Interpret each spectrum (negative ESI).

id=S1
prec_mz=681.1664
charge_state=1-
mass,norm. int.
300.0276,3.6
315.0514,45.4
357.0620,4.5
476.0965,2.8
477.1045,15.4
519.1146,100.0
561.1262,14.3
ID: C30H33O18-; most likely C30H34O18 as [M-H]-. No structure assigned. Class: Flavonoids. Elutes at 39.0 min. Collision energy 35.
Peak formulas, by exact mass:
- 315.0514 C16H11O7-
- 357.0620 C18H13O8-
- 477.1045 C22H21O12-
- 519.1146 C24H23O13- (C6H10O5 lost)
- 561.1262 C26H25O14- (C4H8O4 lost)
Candidates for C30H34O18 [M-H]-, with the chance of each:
- COc1cc(-c2oc3cc(OC4OC(CO)C(O)C(O)C4O)cc(O)c3c(=O)c2OC2OC(COC(C)=O)C(O)C(O)C2O)ccc1O (in silico) (0.10)
- something else (0.90)

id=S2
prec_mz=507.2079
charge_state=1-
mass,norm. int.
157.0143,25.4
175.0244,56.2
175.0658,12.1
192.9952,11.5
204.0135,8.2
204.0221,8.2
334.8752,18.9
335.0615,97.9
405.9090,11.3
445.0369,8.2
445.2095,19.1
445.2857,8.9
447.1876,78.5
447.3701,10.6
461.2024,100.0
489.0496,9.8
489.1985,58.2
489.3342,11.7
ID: The ion is C22H35O13-. Elutes at 39.4 min. Collision energy 35.
Peak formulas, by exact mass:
- 157.0143 C6H5O5-
- 175.0244 C6H7O6-
- 335.0615 C12H15O11- (C10H20O2 lost)
- 445.2095 C21H33O10- (CH2O3 lost)
- 447.1876 C20H31O11- (C2H4O2 lost)
- 461.2024 C21H33O11- (CH2O2 lost)
- 489.1985 C22H33O12- (H2O lost)

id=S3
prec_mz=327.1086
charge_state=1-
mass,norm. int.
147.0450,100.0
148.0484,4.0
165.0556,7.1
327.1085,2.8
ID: C15H19O8-; most likely C15H20O8 as [M-H]-. No structure assigned. Elutes at 39.5 min. Collision energy 35.
Peak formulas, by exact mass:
- 147.0450 C9H7O2- (C6H12O6 lost)
- 165.0556 C9H9O3- (C6H10O5 lost)
- 327.1085 precursor

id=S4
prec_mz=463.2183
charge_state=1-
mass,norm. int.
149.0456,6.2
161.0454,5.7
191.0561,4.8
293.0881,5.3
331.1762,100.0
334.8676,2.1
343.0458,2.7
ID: C21H35O11-; most likely C21H36O11 as [M-H]-. No structure assigned. Elutes at 40.7 min. Collision energy 35.
Peak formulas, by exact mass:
- 149.0456 C5H9O5-
- 161.0454 C6H9O5-
- 191.0561 C7H11O6-
- 293.0881 C11H17O9- (C10H18O2 lost)
- 331.1762 C16H27O7- (C5H8O4 lost)
Candidates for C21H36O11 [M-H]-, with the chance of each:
- C=CC(C)(CCC=C(C)CO)OC1OC(COC2OCC(O)C(O)C2O)C(O)C(O)C1O (0.05)
- CC1(C)C2CC(OC3OC(COC4OCC(O)(CO)C4O)C(O)C(O)C3O)C1(C)CC2O (0.05)
- something else (0.90)

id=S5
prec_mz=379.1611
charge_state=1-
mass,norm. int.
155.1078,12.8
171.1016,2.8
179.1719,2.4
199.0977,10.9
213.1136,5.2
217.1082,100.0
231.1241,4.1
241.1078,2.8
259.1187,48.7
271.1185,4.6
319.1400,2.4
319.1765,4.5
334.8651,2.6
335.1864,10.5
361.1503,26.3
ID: C16H27O10-; most likely C16H28O10 as [M-H]-. No structure assigned. Elutes at 40.8 min. Collision energy 35.
Peak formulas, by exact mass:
- 155.1078 C9H15O2-
- 199.0977 C10H15O4- (C6H12O6 lost)
- 213.1136 C11H17O4- (C5H10O6 lost)
- 217.1082 C10H17O5- (C6H10O5 lost)
- 231.1241 C11H19O5- (C5H8O5 lost)
- 259.1187 C12H19O6- (C4H8O4 lost)
- 271.1185 C13H19O6- (C3H8O4 lost)
- 361.1503 C16H25O9- (H2O lost)

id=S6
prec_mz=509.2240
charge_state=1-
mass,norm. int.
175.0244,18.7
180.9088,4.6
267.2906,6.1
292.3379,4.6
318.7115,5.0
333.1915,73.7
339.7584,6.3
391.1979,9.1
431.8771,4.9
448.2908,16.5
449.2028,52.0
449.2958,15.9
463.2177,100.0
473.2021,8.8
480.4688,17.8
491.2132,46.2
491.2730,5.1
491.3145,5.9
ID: The ion is C22H37O13-. Elutes at 41.3 min. Collision energy 35.
Peak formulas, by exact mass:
- 175.0244 C6H7O6-
- 333.1915 C16H29O7- (C6H8O6 lost)
- 391.1979 C18H31O9- (C4H6O4 lost)
- 449.2028 C20H33O11- (C2H4O2 lost)
- 463.2177 C21H35O11- (CH2O2 lost)
- 473.2021 C22H33O11- (2 H2O lost)
- 491.2132 C22H35O12- (H2O lost)

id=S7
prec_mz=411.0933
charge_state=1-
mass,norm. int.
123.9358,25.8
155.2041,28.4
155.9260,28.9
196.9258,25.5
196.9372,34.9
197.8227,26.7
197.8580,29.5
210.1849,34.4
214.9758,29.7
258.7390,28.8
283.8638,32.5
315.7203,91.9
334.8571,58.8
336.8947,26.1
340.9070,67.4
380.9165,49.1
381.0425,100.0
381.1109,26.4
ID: No confident match or formula. Elutes at 41.6 min. Collision energy 35.

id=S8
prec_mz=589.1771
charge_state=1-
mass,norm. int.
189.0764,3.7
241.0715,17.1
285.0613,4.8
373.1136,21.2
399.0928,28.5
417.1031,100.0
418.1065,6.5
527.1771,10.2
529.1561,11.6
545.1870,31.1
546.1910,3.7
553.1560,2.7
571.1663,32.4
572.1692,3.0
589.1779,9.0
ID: Tentative composition C25H33O16-. Elutes at 41.7 min. Collision energy 35.
Peak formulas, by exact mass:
- 241.0715 C11H13O6-
- 285.0613 C12H13O8-
- 373.1136 C16H21O10-
- 399.0928 C17H19O11- (C8H14O5 lost)
- 417.1031 C17H21O12- (C8H12O4 lost)
- 527.1771 C24H31O13- (CH2O3 lost)
- 529.1561 C23H29O14- (C2H4O2 lost)
- 545.1870 C24H33O14- (CO2 lost)
- 571.1663 C25H31O15- (H2O lost)
- 589.1779 precursor

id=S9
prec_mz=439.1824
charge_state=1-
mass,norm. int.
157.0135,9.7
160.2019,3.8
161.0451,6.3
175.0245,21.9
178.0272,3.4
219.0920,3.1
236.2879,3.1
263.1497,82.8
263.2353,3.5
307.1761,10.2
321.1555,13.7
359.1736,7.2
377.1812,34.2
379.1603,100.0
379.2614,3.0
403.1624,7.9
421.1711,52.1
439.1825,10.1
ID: The ion is C18H31O12-. Elutes at 42.0 min. Collision energy 35.
Peak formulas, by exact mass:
- 157.0135 C6H5O5-
- 161.0451 C6H9O5-
- 175.0245 C6H7O6-
- 263.1497 C12H23O6- (C6H8O6 lost)
- 307.1761 C14H27O7- (C4H4O5 lost)
- 321.1555 C14H25O8- (C4H6O4 lost)
- 377.1812 C17H29O9- (CH2O3 lost)
- 379.1603 C16H27O10- (C2H4O2 lost)
- 403.1624 C18H27O10- (2 H2O lost)
- 421.1711 C18H29O11- (H2O lost)
- 439.1825 precursor

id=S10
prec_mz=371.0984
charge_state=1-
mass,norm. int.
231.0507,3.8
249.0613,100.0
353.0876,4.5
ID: The ion is C16H19O10-. Elutes at 42.2 min. Collision energy 35.
Peak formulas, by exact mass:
- 249.0613 C9H13O8- (C7H6O2 lost)
- 353.0876 C16H17O9- (H2O lost)

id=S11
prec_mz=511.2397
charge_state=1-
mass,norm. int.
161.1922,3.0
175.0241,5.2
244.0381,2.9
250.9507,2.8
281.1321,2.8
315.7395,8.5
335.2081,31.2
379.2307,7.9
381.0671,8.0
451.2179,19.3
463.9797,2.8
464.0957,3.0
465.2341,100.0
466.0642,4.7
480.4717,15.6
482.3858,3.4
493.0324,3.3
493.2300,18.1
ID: The ion is C22H39O13-. Elutes at 43.3 min. Collision energy 35.
Peak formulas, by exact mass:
- 175.0241 C6H7O6-
- 335.2081 C16H31O7- (C6H8O6 lost)
- 451.2179 C20H35O11- (C2H4O2 lost)
- 465.2341 C21H37O11- (CH2O2 lost)
- 493.2300 C22H37O12- (H2O lost)

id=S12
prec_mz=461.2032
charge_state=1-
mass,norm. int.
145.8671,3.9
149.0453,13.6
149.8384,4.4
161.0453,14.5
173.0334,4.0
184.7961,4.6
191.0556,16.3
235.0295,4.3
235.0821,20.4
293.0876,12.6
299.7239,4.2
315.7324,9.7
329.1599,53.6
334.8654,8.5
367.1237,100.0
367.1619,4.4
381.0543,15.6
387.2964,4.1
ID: The ion is C21H33O11-. Elutes at 43.4 min. Collision energy 35.
Peak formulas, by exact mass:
- 149.0453 C5H9O5-
- 161.0453 C6H9O5-
- 191.0556 C7H11O6-
- 235.0821 C9H15O7-
- 293.0876 C11H17O9- (C10H16O2 lost)
- 329.1599 C16H25O7- (C5H8O4 lost)
- 367.1237 C14H23O11- (C7H10 lost)
- 367.1619 C15H27O10- (C6H6O lost)

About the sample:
Listed for the study as a whole: Petroselinum crispum, blank sample
MS platform: LTQ-FT (Thermo Fisher Scientific)
Run details: organism: Petroselinum crispum; treatment: greenhouse grown; tissue: shoot
Data set: LC-MS analysis of parsley
